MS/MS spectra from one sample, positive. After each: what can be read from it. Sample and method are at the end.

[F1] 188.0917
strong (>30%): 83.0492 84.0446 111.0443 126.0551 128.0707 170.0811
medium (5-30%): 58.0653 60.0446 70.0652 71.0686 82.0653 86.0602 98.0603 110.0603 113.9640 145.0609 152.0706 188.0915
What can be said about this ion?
Composition C8H14NO4+; not identified further. Likely class: Organooxygen compounds. Retention time: 1.0 min.
Annotated peaks: 188.0915: precursor; 170.0811: C8H12NO3+ (loss of H2O); 152.0706: C8H10NO2+ (loss of 2 H2O); 128.0707: C6H10NO2+ (loss of C2H4O2); 126.0551: C6H8NO2+ (loss of C2H6O2); 111.0443: C6H7O2+ (loss of C2H7NO2); 110.0603: C6H8NO+ (loss of C2H6O3); 98.0603: C5H8NO+ (loss of C3H6O3); 86.0602: C4H8NO+ (loss of C4H6O3); 84.0446: C4H6NO+ (loss of C4H8O3); 83.0492: C5H7O+ (loss of C3H7NO3); 82.0653: C5H8N+ (loss of C3H6O4); 70.0652: C4H8N+ (loss of C4H6O4); 60.0446: C2H6NO+ (loss of C6H8O3); 58.0653: C3H8N+ (loss of C5H6O4)

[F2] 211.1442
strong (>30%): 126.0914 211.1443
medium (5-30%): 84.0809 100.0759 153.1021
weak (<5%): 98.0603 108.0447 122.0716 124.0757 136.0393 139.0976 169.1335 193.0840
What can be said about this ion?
Ion C11H19N2O2+, likely [M+H]+ of C11H18N2O2; structure open. Retention time: 1.1 min.
Structure candidates for C11H18N2O2 [M+H]+, most likely first: 0.17 4-[3-(3-oxobut-1-enylamino)propylamino]but-3-en-2-one, CC(=O)C=CNCCCNC=CC(C)=O; 0.83 other
Annotated peaks: 211.1443: precursor; 153.1021: C8H13N2O+ (loss of C3H6O); 126.0914: C7H12NO+ (loss of C4H7NO); 100.0759: C5H10NO+ (loss of C6H9NO); 98.0603: C5H8NO+ (loss of C6H11NO); 84.0809: C5H10N+ (loss of C6H9NO2)

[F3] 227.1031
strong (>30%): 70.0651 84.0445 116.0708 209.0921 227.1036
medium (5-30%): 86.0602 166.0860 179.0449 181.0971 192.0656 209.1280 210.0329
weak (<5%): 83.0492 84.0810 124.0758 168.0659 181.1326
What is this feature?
Level 3: C10H14N2O4 | [M+H]+ | PyroGlu-Pro or isomer | O=C1CCC(C(=O)N2CCCC2C(=O)O)N1. Belongs to Organic acids and derivatives > Carboxylic acids and derivatives. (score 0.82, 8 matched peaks). Retention time: 1.2 min.
Annotated peaks: 227.1036: precursor; 209.0921: C10H13N2O3+ (loss of H2O); 181.0971: C9H13N2O2+ (loss of CH2O2); 116.0708: C5H10NO2+ (loss of C5H5NO2); 86.0602: C4H8NO+ (loss of C6H7NO3); 84.0810: C5H10N+ (loss of C5H5NO4); 84.0445: C4H6NO+ (loss of C6H9NO3); 70.0651: C4H8N+ (loss of C6H7NO4)

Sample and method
Species named by the depositors: Cyanobacteria
Instrument: Q Exactive
Study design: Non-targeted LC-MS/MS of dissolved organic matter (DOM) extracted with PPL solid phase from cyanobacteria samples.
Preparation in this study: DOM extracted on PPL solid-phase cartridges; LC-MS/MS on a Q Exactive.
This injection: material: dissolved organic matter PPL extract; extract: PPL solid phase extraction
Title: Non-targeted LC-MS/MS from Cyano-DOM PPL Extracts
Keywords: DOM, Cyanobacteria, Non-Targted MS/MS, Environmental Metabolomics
